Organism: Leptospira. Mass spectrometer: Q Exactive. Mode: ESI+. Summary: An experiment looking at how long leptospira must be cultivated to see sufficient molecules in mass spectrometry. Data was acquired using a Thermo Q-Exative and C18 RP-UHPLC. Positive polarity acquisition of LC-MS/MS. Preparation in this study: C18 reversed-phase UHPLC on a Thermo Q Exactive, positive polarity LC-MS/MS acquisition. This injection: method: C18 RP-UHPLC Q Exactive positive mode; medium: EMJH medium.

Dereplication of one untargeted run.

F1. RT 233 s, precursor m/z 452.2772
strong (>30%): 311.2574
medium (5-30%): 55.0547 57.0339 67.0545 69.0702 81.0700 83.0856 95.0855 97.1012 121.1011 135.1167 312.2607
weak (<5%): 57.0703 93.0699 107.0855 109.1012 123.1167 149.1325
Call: Lipid: LPE 16:1 (C21H42NO7P, [M+H]+). Double-bond position and branching are not determined.
Annotated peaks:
  311.2574 = C19H35O3+
  135.1167 = C10H15+
  121.1011 = C9H13+
  109.1012 = C8H13+
  97.1012 = C7H13+
  95.0855 = C7H11+
  83.0856 = C6H11+
  81.0700 = C6H9+
  69.0702 = C5H9+
  67.0545 = C5H7+
  57.0703 = C4H9+
  57.0339 = C3H5O+
  55.0547 = C4H7+

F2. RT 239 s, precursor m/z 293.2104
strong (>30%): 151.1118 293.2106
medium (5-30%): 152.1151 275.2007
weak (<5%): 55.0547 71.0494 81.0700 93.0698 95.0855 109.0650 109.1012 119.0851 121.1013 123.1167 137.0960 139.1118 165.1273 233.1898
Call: The ion is C18H29O3+. Confidence 1.00.
Annotated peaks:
  293.2106 = precursor
  275.2007 = C18H27O2+
  151.1118 = C10H15O+
  95.0855 = C7H11+
  71.0494 = C4H7O+
Possible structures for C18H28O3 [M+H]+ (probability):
  CCCCCc1ccc(C=CCCCCCCC(=O)O)o1 (in silico) 0.12
  other 0.88

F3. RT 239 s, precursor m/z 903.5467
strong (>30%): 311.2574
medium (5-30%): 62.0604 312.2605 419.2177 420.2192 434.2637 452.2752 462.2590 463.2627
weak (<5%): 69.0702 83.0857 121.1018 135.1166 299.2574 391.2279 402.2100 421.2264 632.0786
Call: The ion is C42H85N2O14P2+. Likely class: Glycerophospholipids. Confidence 0.97.
Annotated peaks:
  419.2177 = C22H31N2O6+
  311.2574 = C19H35O3+
  83.0857 = C6H11+
  62.0604 = C2H8NO+

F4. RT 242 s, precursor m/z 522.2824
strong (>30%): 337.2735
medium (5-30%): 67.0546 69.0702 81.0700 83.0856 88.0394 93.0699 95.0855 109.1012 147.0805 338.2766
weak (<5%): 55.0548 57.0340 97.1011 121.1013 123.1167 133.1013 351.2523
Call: The ion is C24H45NO9P+. Confidence 0.99.
Annotated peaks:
  351.2523 = C21H35O4+
  337.2735 = C21H37O3+
  147.0805 = C10H11O+
  109.1012 = C8H13+
  97.1011 = C7H13+
  95.0855 = C7H11+
  93.0699 = C7H9+
  88.0394 = C3H6NO2+
  83.0856 = C6H11+
  81.0700 = C6H9+
  69.0702 = C5H9+
  67.0546 = C5H7+
  57.0340 = C3H5O+
  55.0548 = C4H7+

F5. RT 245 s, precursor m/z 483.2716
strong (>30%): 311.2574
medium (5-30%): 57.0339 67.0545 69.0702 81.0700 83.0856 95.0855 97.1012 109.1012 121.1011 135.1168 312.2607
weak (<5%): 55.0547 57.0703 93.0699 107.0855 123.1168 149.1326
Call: C22H44O9P+; most likely C22H43O9P as [M+H]+. No structure assigned. Likely class: Glycerophospholipids. Confidence 0.96.
Annotated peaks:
  311.2574 = C19H35O3+
  135.1168 = C10H15+
  121.1011 = C9H13+
  109.1012 = C8H13+
  97.1012 = C7H13+
  95.0855 = C7H11+
  83.0856 = C6H11+
  81.0700 = C6H9+
  69.0702 = C5H9+
  67.0545 = C5H7+
  57.0703 = C4H9+
  57.0339 = C3H5O+
  55.0547 = C4H7+

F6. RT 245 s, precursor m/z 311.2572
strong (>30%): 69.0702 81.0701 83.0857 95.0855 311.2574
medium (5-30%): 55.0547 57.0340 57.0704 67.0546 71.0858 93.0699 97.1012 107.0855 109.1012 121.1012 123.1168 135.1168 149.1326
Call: The ion is C19H35O3+. May be an in-source fragment. Confidence 1.00. May be an in-source fragment of F5.
Annotated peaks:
  311.2574 = precursor
  149.1326 = C11H17+
  135.1168 = C10H15+
  123.1168 = C9H15+
  121.1012 = C9H13+
  109.1012 = C8H13+
  107.0855 = C8H11+
  97.1012 = C7H13+
  95.0855 = C7H11+
  93.0699 = C7H9+
  83.0857 = C6H11+
  81.0701 = C6H9+
  71.0858 = C5H11+
  69.0702 = C5H9+
  67.0546 = C5H7+
  57.0704 = C4H9+
  57.0340 = C3H5O+
  55.0547 = C4H7+

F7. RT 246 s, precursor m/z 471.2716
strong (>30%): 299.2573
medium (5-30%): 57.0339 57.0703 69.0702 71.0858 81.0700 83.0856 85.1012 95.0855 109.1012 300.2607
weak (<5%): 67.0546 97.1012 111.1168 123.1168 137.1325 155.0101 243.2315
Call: Lipid LPG 15:0 (C21H43O9P, [M+H]+); chains and positions are not fixed. Confidence 0.93.
Annotated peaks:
  299.2573 = C18H35O3+
  109.1012 = C8H13+
  97.1012 = C7H13+
  95.0855 = C7H11+
  85.1012 = C6H13+
  83.0856 = C6H11+
  81.0700 = C6H9+
  71.0858 = C5H11+
  69.0702 = C5H9+
  57.0703 = C4H9+
  57.0339 = C3H5O+

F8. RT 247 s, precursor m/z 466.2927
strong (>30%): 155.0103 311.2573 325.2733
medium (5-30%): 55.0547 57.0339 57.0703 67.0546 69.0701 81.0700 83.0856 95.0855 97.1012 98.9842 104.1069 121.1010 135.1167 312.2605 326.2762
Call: Fragments are those of a lysophosphatidylethanolamine. Mass fits LPE 17:1, C22H44NO7P, as [M+H]+.
Annotated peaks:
  325.2733 = C20H37O3+
  311.2573 = C19H35O3+
  155.0103 = C3H8O5P+
  135.1167 = C10H15+
  121.1010 = C9H13+
  98.9842 = H4O4P+
  97.1012 = C7H13+
  95.0855 = C7H11+
  83.0856 = C6H11+
  81.0700 = C6H9+
  69.0701 = C5H9+
  67.0546 = C5H7+
  57.0703 = C4H9+
  57.0339 = C3H5O+
  55.0547 = C4H7+

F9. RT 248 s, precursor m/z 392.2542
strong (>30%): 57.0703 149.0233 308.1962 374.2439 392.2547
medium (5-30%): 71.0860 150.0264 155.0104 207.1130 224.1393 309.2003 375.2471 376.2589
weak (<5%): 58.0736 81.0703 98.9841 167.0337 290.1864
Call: Ion formula probably C21H34N3O4+. Confidence 0.87.
Annotated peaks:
  392.2547 = precursor
  374.2439 = C21H32N3O3+
  308.1962 = C16H26N3O3+
  224.1393 = C11H18N3O2+
  207.1130 = C11H15N2O2+
  149.0233 = C8H5O3+
  71.0860 = C5H11+
  57.0703 = C4H9+

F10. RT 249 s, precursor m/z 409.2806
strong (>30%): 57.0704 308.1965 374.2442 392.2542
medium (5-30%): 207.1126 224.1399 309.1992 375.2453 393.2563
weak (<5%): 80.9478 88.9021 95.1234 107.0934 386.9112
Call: Ion formula probably C21H37N4O4+. Confidence 0.57.
Annotated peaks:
  392.2542 = C21H34N3O4+
  374.2442 = C21H32N3O3+
  308.1965 = C16H26N3O3+
  224.1399 = C11H18N3O2+
  207.1126 = C11H15N2O2+
  57.0704 = C4H9+

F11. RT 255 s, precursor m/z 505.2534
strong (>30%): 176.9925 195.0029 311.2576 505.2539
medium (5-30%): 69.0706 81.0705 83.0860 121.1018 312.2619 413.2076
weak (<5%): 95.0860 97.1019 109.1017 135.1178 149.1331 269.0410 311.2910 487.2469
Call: Lipid LPG 16:1 (C22H43O9P, [M+Na]+); chains and positions are not fixed. Confidence 0.97.
Annotated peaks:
  505.2539 = precursor
  311.2576 = C19H35O3+
  195.0029 = C3H9NaO6P+
  176.9925 = C3H7NaO5P+
  135.1178 = C10H15+
  121.1018 = C9H13+
  95.0860 = C7H11+
  83.0860 = C6H11+
  81.0705 = C6H9+
  69.0706 = C5H9+

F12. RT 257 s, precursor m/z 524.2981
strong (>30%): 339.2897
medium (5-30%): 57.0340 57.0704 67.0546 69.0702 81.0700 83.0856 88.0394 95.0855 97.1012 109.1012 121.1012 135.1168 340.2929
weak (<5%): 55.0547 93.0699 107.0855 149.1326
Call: The ion is C24H47NO9P+. Likely class: Glycerophospholipids. Confidence 1.00.
Annotated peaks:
  339.2897 = C21H39O3+
  135.1168 = C10H15+
  121.1012 = C9H13+
  109.1012 = C8H13+
  107.0855 = C8H11+
  97.1012 = C7H13+
  95.0855 = C7H11+
  93.0699 = C7H9+
  88.0394 = C3H6NO2+
  83.0856 = C6H11+
  81.0700 = C6H9+
  69.0702 = C5H9+
  67.0546 = C5H7+
  57.0704 = C4H9+
  57.0340 = C3H5O+
  55.0547 = C4H7+

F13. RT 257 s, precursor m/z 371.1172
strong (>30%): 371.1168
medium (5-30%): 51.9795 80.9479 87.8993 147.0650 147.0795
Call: Not annotated.

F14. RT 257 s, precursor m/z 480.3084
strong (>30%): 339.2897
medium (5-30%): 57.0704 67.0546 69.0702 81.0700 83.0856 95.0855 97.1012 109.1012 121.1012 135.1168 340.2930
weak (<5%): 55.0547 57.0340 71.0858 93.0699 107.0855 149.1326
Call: Fragments are those of a lysophosphatidylethanolamine. Mass fits LPE 18:1, C23H46NO7P, as [M+H]+.
Annotated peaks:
  339.2897 = C21H39O3+
  135.1168 = C10H15+
  121.1012 = C9H13+
  109.1012 = C8H13+
  97.1012 = C7H13+
  95.0855 = C7H11+
  93.0699 = C7H9+
  83.0856 = C6H11+
  81.0700 = C6H9+
  69.0702 = C5H9+
  67.0546 = C5H7+
  57.0704 = C4H9+
  57.0340 = C3H5O+
  55.0547 = C4H7+

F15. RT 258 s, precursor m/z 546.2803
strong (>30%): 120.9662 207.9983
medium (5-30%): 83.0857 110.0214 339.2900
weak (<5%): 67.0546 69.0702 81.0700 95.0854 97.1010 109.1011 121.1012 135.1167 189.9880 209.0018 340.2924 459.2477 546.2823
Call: Lipid LPS 18:1 (C24H46NO9P, [M+Na]+); chains and positions are not fixed. Confidence 0.90.
Annotated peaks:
  546.2823 = precursor
  339.2900 = C21H39O3+
  207.9983 = C3H8NNaO6P+
  110.0214 = C3H5NNaO2+
  95.0854 = C7H11+
  83.0857 = C6H11+
  81.0700 = C6H9+

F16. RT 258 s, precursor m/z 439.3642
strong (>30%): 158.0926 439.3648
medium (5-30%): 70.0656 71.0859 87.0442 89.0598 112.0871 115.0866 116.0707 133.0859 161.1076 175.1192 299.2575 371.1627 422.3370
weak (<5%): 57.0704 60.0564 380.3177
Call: C24H47N4O3+; most likely C24H46N4O3 as [M+H]+. No structure assigned. Likely class: Carboxylic acids and derivatives. Confidence 0.93.
Annotated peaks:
  439.3648 = precursor
  422.3370 = C24H44N3O3+
  299.2575 = C18H35O3+
  175.1192 = C6H15N4O2+
  161.1076 = C10H13N2+
  158.0926 = C6H12N3O2+
  116.0707 = C5H10NO2+
  115.0866 = C5H11N2O+
  112.0871 = C5H10N3+
  87.0442 = C4H7O2+
  71.0859 = C5H11+
  70.0656 = C4H8N+
  57.0704 = C4H9+

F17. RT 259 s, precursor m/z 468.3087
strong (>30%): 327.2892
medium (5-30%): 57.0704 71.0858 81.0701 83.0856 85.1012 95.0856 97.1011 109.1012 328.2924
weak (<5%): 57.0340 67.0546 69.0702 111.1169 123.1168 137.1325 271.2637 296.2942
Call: [M+H]+ of LPE 17:0, C22H46NO7P (rule-based lipid annotation).
Annotated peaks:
  327.2892 = C20H39O3+
  109.1012 = C8H13+
  97.1011 = C7H13+
  95.0856 = C7H11+
  85.1012 = C6H13+
  83.0856 = C6H11+
  81.0701 = C6H9+
  71.0858 = C5H11+
  69.0702 = C5H9+
  57.0704 = C4H9+

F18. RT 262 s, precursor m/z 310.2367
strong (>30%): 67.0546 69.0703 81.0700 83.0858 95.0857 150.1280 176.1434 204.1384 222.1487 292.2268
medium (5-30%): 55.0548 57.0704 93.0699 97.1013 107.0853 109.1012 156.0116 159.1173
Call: The ion is C18H32NO3+. Confidence 0.99.
Annotated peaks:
  292.2268 = C18H30NO2+
  222.1487 = C13H20NO2+
  176.1434 = C12H18N+
  159.1173 = C12H15+
  150.1280 = C10H16N+
  109.1012 = C8H13+
  107.0853 = C8H11+
  97.1013 = C7H13+
  95.0857 = C7H11+
  93.0699 = C7H9+
  83.0858 = C6H11+
  81.0700 = C6H9+
  69.0703 = C5H9+
  67.0546 = C5H7+
  57.0704 = C4H9+
  55.0548 = C4H7+

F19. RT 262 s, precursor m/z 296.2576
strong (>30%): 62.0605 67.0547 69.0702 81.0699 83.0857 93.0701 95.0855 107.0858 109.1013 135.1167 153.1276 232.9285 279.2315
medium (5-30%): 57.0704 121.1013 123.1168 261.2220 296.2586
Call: [M+H]+ of NAE 16:2, C18H33NO2 (rule-based lipid annotation).
Annotated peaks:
  296.2586 = precursor
  279.2315 = C18H31O2+
  261.2220 = C18H29O+
  153.1276 = C10H17O+
  135.1167 = C10H15+
  123.1168 = C9H15+
  121.1013 = C9H13+
  109.1013 = C8H13+
  107.0858 = C8H11+
  95.0855 = C7H11+
  93.0701 = C7H9+
  83.0857 = C6H11+
  81.0699 = C6H9+
  69.0702 = C5H9+
  67.0547 = C5H7+
  62.0605 = C2H8NO+
  57.0704 = C4H9+

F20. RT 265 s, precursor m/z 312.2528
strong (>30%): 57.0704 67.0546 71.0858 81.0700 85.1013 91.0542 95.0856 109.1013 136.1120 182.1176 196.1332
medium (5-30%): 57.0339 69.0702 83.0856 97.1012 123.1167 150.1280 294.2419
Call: The ion is C18H34NO3+. Confidence 0.98.
Annotated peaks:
  294.2419 = C18H32NO2+
  196.1332 = C11H18NO2+
  182.1176 = C10H16NO2+
  150.1280 = C10H16N+
  123.1167 = C9H15+
  109.1013 = C8H13+
  97.1012 = C7H13+
  95.0856 = C7H11+
  91.0542 = C7H7+
  85.1013 = C6H13+
  83.0856 = C6H11+
  81.0700 = C6H9+
  71.0858 = C5H11+
  69.0702 = C5H9+
  67.0546 = C5H7+
  57.0704 = C4H9+
  57.0339 = C3H5O+
